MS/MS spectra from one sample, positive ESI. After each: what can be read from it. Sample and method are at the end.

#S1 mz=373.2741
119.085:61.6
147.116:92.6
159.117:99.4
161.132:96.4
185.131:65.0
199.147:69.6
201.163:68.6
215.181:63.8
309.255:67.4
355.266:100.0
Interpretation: Ion formula C24H37O3+; adduct and structure open. Class: Steroids and steroid derivatives. Elutes at 7.5 min.
Annotated peaks: 355.266 C24H35O2+ (loss of H2O); 309.255 C23H33+ (loss of CH2O2 + H2O); 215.181 C16H23+; 201.163 C15H21+; 199.147 C15H19+; 185.131 C14H17+; 161.132 C12H17+; 159.117 C12H15+; 147.116 C11H15+; 119.085 C9H11+

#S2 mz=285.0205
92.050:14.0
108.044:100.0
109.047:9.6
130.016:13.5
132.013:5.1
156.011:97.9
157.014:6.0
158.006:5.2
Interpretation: Level 2: Sulfachloropyridazine | C10H9ClN4O2S | [M+H]+ | c1cc(Cl)nnc1NS(=O)(=O)c1ccc(N)cc1 Alternative with the same formula: Sulfaclozine (Nc1ccc(S(=O)(=O)Nc2cncc(Cl)n2)cc1). Compound class: Benzenoids / Benzene and substituted derivatives. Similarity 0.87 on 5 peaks. Elutes at 3.5 min.
Annotated peaks: 156.011 C6H6NO2S+; 130.016 C4H5ClN3+; 108.044 C6H6NO+; 92.050 C6H6N+

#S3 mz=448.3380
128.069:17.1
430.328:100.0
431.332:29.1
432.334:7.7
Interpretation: Ion formula C27H46NO4+; adduct and structure open. Class: Steroids and steroid derivatives. Elutes at 5.5 min.
Annotated peaks: 430.328 C27H44NO3+ (loss of H2O); 128.069 C6H10NO2+

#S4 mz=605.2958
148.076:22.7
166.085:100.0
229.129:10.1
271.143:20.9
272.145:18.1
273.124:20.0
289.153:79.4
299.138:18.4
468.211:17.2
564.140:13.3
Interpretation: Ion formula C33H41N4O7+; adduct and structure open. Class: Tetrapyrroles and derivatives. Elutes at 6.9 min.
Annotated peaks: 299.138 C17H19N2O3+; 271.143 C16H19N2O2+; 229.129 C9H17N4O3+; 166.085 C9H12NO2+; 148.076 C9H10NO+

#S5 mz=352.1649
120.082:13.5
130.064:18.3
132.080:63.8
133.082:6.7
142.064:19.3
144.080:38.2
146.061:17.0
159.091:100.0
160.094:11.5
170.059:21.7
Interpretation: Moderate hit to Trp-Phe, NC(Cc1c[nH]c2ccccc12)C(=O)NC(Cc1ccccc1)C(=O)O; C20H21N3O3 as [M+H]+. The formula is firmer than the structure. (Organic acids and derivatives / Carboxylic acids and derivatives). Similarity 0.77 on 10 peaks. Elutes at 4.3 min.
Annotated peaks: 170.059 C11H8NO+; 159.091 C10H11N2+; 146.061 C9H8NO+; 144.080 C10H10N+; 142.064 C10H8N+; 132.080 C9H10N+; 130.064 C9H8N+; 120.082 C8H10N+

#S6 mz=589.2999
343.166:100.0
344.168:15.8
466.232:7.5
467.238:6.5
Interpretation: C33H41N4O6+; most likely C33H40N4O6 as [M+H]+. No structure assigned. Class: Tetrapyrroles and derivatives. Elutes at 5.2 min.
Ranked candidates for C33H40N4O6 [M+H]+: 54% C=CC1=C(C)C(CC2=NC(=Cc3[nH]c(CC4NC(=O)C(C)=C4CC)c(C)c3CCC(=O)O)C(CCC(=O)O)=C2C)NC1=O; 46% none of these

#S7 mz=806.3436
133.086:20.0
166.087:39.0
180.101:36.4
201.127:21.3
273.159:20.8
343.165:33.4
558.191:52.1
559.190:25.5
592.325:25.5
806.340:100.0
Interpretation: No confident match or formula. Elutes at 5.6 min.

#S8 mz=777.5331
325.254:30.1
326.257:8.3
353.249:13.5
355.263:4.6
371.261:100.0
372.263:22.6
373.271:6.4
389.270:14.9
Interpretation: Ion formula C48H73O8+; adduct and structure open. Class: Steroids and steroid derivatives. Elutes at 7.9 min.
Annotated peaks: 389.270 C24H37O4+; 373.271 C24H37O3+; 371.261 C24H35O3+; 355.263 C24H35O2+; 325.254 C23H33O+

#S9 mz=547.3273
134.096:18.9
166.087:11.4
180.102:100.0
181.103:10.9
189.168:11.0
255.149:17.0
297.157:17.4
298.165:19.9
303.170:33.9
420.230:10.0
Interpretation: Not annotated. Elutes at 7.3 min.

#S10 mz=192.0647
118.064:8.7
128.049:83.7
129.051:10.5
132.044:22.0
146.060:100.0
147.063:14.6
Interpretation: C10H9NO3, seen as [M+H]+. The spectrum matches (2-oxo-2,3-dihydro-1H-indol-3-yl)acetic acid, O=C(O)CC1C(O)=Nc2ccccc21 (MSI level 2). Class: Organoheterocyclic compounds / Indoles and derivatives. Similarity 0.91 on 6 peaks. Elutes at 2.9 min.
Annotated peaks: 146.060 C9H8NO+ (loss of CH2O2); 132.044 C8H6NO+ (*C1C(O)=Nc2ccccc21); 128.049 C9H6N+ (loss of CH2O2 + H2O); 118.064 C8H8N+ (loss of C2H2O3)

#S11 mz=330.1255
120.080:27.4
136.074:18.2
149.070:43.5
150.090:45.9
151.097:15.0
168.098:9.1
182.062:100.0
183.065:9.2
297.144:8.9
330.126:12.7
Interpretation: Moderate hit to Ufiprazole, COc1ccc2[nH]c(SCc3ncc(C)c(OC)c3C)nc2c1; C17H19N3O2S as [M+H]+. The formula is firmer than the structure. (Benzimidazoles). Elutes at 4.5 min.
Annotated peaks: 330.126 precursor; 182.062 C9H12NOS+; 150.090 C9H12NO+; 149.070 C8H9N2O+; 136.074 C8H10NO+; 120.080 C8H10N+

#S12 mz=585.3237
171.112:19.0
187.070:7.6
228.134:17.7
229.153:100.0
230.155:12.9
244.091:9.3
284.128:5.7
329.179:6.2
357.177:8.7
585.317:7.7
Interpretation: C26H45N6O9+; most likely C26H44N6O9 as [M+H]+. No structure assigned. Class: Polypeptides. Elutes at 3.4 min.
Annotated peaks: 585.317 precursor; 357.177 C15H25N4O6+; 284.128 C17H18NO3+; 229.153 C11H21N2O3+; 228.134 C10H18N3O3+; 187.070 C7H11N2O4+; 171.112 C8H15N2O2+

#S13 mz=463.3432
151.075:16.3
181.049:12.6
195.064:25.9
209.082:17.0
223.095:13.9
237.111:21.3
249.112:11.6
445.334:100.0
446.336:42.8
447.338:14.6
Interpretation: Tentative composition C28H47O5+. Elutes at 8.5 min.
Annotated peaks: 445.334 C28H45O4+ (loss of H2O); 249.112 C14H17O4+; 237.111 C13H17O4+; 223.095 C12H15O4+; 209.082 C11H13O4+; 195.064 C10H11O4+; 181.049 C9H9O4+; 151.075 C9H11O2+

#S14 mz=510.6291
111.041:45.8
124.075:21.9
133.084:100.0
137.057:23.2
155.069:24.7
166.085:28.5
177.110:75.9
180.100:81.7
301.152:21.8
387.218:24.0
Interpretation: Unassigned. Elutes at 5.2 min.

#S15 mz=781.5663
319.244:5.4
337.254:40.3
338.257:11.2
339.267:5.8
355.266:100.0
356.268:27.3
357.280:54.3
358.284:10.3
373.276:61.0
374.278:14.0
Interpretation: Ion formula C48H77O8+; adduct and structure open. Class: Steroids and steroid derivatives. Elutes at 8.4 min.
Annotated peaks: 373.276 C24H37O3+; 357.280 C24H37O2+; 355.266 C24H35O2+; 339.267 C24H35O+

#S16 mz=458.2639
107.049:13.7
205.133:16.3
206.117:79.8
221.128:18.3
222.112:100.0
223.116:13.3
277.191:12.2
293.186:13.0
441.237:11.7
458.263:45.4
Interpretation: C25H36N3O5+; most likely C25H35N3O5 as [M+H]+. No structure assigned. Class: Phenols. Elutes at 3.4 min.
Annotated peaks: 458.263 precursor; 441.237 C25H33N2O5+ (loss of NH3); 293.186 C16H25N2O3+; 222.112 C12H16NO3+; 221.128 C12H17N2O2+; 206.117 C12H16NO2+; 205.133 C12H17N2O+; 107.049 C7H7O+

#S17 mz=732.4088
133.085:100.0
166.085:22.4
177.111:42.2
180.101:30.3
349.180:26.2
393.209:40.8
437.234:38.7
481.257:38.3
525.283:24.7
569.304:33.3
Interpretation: No confident match or formula. Elutes at 5.1 min.

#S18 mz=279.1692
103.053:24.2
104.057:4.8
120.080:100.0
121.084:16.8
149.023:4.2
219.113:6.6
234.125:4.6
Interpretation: Ion formula C15H23N2O3+; adduct and structure open. Class: Carboxylic acids and derivatives. Elutes at 3.0 min.
Annotated peaks: 219.113 C12H15N2O2+ (loss of C3H8O); 149.023 C8H5O3+; 120.080 C8H10N+; 103.053 C8H7+

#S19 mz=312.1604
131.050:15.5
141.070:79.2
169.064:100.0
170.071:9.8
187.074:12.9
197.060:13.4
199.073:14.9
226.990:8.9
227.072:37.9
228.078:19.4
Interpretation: Ion formula C19H22NO3+; adduct and structure open. Class: Benzodioxoles. Elutes at 8.5 min.
Annotated peaks: 199.073 C13H11O2+; 197.060 C13H9O2+; 187.074 C12H11O2+; 169.064 C12H9O+; 141.070 C11H9+; 131.050 C9H7O+

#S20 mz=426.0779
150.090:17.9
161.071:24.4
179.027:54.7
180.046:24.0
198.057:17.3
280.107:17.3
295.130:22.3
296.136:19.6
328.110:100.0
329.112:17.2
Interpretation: C17H20N3O6S2+; most likely C17H19N3O6S2 as [M+H]+. No structure assigned. Class: Benzimidazoles. Elutes at 3.9 min.
Annotated peaks: 328.110 C17H18N3O2S+ (loss of H2O4S); 295.130 C14H19N2O5+; 280.107 C16H14N3O2+; 180.046 C9H10NOS+; 179.027 C8H7N2OS+; 161.071 C9H9N2O+; 150.090 C9H12NO+

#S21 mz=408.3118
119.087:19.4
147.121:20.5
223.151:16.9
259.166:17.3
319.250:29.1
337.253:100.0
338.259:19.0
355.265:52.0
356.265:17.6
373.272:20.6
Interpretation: Ion formula C24H42NO4+; adduct and structure open. Class: Steroids and steroid derivatives. Elutes at 8.5 min.
Annotated peaks: 373.272 C24H37O3+ (loss of H2O + NH3); 355.265 C24H35O2+ (loss of 2 H2O + NH3); 337.253 C24H33O+ (loss of H9NO3)

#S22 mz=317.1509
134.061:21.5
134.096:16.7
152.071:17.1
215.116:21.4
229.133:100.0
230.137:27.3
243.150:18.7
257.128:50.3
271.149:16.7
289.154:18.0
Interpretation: Tentative composition C17H21N2O4+. Elutes at 6.0 min.
Annotated peaks: 289.154 C16H21N2O3+ (loss of CO); 257.128 C15H17N2O2+ (loss of C2H4O2); 243.150 C15H19N2O+ (loss of C2H2O3); 229.133 C14H17N2O+ (loss of C3H4O3); 152.071 C8H10NO2+; 134.096 C9H12N+; 134.061 C8H8NO+

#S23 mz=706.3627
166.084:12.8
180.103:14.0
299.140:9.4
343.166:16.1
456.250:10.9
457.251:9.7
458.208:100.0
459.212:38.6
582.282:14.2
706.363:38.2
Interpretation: Formula C43H48FN3O5 ([M+H]+), rings plus double bonds: 21. No structure assigned. Elutes at 6.1 min.

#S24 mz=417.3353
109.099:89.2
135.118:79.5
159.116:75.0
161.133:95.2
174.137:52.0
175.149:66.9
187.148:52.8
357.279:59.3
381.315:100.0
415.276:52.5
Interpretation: Ion formula C27H45O3+; adduct and structure open. Class: Steroids and steroid derivatives. Elutes at 7.8 min.
Ranked candidates for C27H44O3 [M+H]+: 22% Calcitriol, C=C1C(=CC=C2CCCC3(C)C2CCC3C(C)CCCC(C)(C)O)CC(O)CC1O; 9% Secalciferol, C=C1CCC(O)CC1=CC=C1CCCC2(C)C1CCC2C(C)CCC(O)C(C)(C)O; 3% Tacalcitol, C=C1C(=CC=C2CCCC3(C)C2CCC3C(C)CCC(O)C(C)C)CC(O)CC1O; 66% none of these
Annotated peaks: 381.315 C27H41O+ (loss of 2 H2O); 357.279 C24H37O2+ (loss of C3H8O); 187.148 C14H19+; 175.149 C13H19+; 161.133 C12H17+; 159.116 C12H15+; 135.118 C10H15+; 109.099 C8H13+

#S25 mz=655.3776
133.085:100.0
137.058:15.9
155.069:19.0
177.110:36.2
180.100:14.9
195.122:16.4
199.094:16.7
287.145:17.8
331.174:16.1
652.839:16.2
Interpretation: Not annotated. Elutes at 4.9 min.

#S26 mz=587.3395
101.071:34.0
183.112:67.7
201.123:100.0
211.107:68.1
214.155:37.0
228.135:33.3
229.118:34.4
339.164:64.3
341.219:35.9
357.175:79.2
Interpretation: C26H47N6O9+; most likely C26H46N6O9 as [M+H]+. No structure assigned. Class: Carboxylic acids and derivatives. Elutes at 3.7 min.
Annotated peaks: 228.135 C10H18N3O3+; 214.155 C10H20N3O2+; 211.107 C10H15N2O3+; 201.123 C9H17N2O3+; 183.112 C9H15N2O2+; 101.071 C4H9N2O+

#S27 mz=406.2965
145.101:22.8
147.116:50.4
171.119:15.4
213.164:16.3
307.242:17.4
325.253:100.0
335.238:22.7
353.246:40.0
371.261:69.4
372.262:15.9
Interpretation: C24H40NO4+; most likely C24H36O4 as [M+NH4]+. No structure assigned. Class: Steroids and steroid derivatives. Elutes at 8.0 min.
Ranked candidates for C24H36O4 [M+NH4]+: 45% 3,12-Diketocholanic acid, CC(CCC(=O)O)C1CCC2C3CCC4CC(=O)CCC4(C)C3CC(=O)C12C; 7% 3,7-Diketocholanic acid, CC(CCC(=O)O)C1CCC2C3C(=O)CC4CC(=O)CCC4(C)C3CCC12C; 48% none of these
Annotated peaks: 371.261 C24H35O3+ (loss of H2O + NH3); 353.246 C24H33O2+ (loss of 2 H2O + NH3); 335.238 C24H31O+ (loss of H9NO3); 325.253 C23H33O+ (loss of CH7NO3); 307.242 C23H31+ (loss of CH9NO4); 213.164 C16H21+; 147.116 C11H15+; 145.101 C11H13+

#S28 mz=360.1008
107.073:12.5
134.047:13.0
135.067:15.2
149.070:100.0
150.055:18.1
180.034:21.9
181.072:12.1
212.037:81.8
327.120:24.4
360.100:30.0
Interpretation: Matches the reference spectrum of Omeprazole sulfide 5-carboxylic acid. Formula C17H17N3O4S, ion [M+H]+, structure COc1ccc2[nH]c(SCc3ncc(C(=O)O)c(OC)c3C)nc2c1. Elutes at 3.6 min.
Annotated peaks: 360.100 precursor; 212.037 C9H10NO3S+ (*SCc1ncc(C(=O)O)c(OC)c1C); 180.034 C5H10NO4S+; 150.055 C8H8NO2+; 149.070 C8H9N2O+ (*c1nc2cc(OC)ccc2[nH]1)

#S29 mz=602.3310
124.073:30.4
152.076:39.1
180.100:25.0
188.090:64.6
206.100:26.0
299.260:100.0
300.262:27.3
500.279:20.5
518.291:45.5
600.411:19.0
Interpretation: Unassigned. Elutes at 8.2 min.

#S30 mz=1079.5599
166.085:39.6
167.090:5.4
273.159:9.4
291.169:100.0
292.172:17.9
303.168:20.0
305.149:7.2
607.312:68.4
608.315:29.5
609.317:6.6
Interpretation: Unassigned. Elutes at 6.4 min.

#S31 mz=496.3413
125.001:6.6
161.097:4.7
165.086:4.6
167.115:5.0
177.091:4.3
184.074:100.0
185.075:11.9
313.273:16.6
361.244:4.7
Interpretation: Ion formula C24H51NO7P+; adduct and structure open. Class: Glycerophospholipids. Elutes at 9.0 min.
Annotated peaks: 313.273 C19H37O3+; 177.091 C11H13O2+; 161.097 C11H13O+; 125.001 C2H6O4P+

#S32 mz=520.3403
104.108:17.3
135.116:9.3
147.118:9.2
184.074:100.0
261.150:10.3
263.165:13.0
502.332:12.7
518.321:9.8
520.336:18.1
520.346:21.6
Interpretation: lysophosphatidylcholine; LPC 18:2; C26H50NO7P; [M+H]+. Elutes at 8.8 min.
Annotated peaks: 520.336 precursor; 502.332 C26H49NO6P+ (loss of H2O); 263.165 C16H23O3+; 147.118 C11H15+; 135.116 C10H15+; 104.108 C5H14NO+

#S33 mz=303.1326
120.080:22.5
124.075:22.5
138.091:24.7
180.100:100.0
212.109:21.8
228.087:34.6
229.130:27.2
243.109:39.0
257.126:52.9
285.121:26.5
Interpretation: C16H19N2O4+; most likely C16H18N2O4 as [M+H]+. No structure assigned. Elutes at 4.9 min.
Annotated peaks: 285.121 C16H17N2O3+ (loss of H2O); 257.126 C15H17N2O2+ (loss of CH2O2); 212.109 C14H14NO+ (loss of C2H5NO3); 180.100 C10H14NO2+; 138.091 C8H12NO+; 124.075 C7H10NO+; 120.080 C8H10N+

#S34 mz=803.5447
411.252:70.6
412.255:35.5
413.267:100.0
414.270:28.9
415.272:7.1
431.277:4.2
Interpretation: Ion formula C48H76NaO8+; adduct and structure open. Class: Steroids and steroid derivatives. Elutes at 7.9 min.

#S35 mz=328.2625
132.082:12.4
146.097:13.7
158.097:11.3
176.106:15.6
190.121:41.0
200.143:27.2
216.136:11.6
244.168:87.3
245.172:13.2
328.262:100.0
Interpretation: Ion formula C22H34NO+; adduct and structure open. Elutes at 7.2 min.
Annotated peaks: 328.262 precursor; 244.168 C16H22NO+ (loss of C6H12); 216.136 C14H18NO+; 200.143 C14H18N+; 190.121 C12H16NO+; 176.106 C11H14NO+; 158.097 C11H12N+; 146.097 C10H12N+; 132.082 C9H10N+

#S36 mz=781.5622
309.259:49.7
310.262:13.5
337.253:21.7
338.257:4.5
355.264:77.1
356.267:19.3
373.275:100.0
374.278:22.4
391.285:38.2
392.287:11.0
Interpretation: Ion formula C48H77O8+; adduct and structure open. Class: Steroids and steroid derivatives. Elutes at 7.8 min.
Annotated peaks: 391.285 C24H39O4+; 373.275 C24H37O3+; 355.264 C24H35O2+; 337.253 C24H33O+; 309.259 C23H33+

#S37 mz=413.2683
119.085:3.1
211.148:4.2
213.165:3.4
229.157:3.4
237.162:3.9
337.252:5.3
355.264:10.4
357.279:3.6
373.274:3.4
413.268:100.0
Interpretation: Ion formula C24H38NaO4+; adduct and structure open. Class: Steroids and steroid derivatives. Elutes at 8.4 min.
Annotated peaks: 413.268 precursor; 213.165 C16H21+; 119.085 C9H11+

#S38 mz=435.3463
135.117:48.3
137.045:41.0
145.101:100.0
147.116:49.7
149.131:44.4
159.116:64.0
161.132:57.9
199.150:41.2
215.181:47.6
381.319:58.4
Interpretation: Ion formula C27H47O4+; adduct and structure open. Class: Steroids and steroid derivatives. Elutes at 7.7 min.
Annotated peaks: 381.319 C27H41O+ (loss of 3 H2O); 215.181 C16H23+; 199.150 C15H19+; 161.132 C12H17+; 159.116 C12H15+; 149.131 C11H17+; 147.116 C11H15+; 145.101 C11H13+; 135.117 C10H15+

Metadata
Listed for the study as a whole: Homo sapiens, Rattus norvegicus
MS platform: maXis
Preparation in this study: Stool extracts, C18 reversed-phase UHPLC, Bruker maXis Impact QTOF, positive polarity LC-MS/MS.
Material: stool
Method: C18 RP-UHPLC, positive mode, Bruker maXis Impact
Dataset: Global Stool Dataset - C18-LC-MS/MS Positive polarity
Keywords: Stool
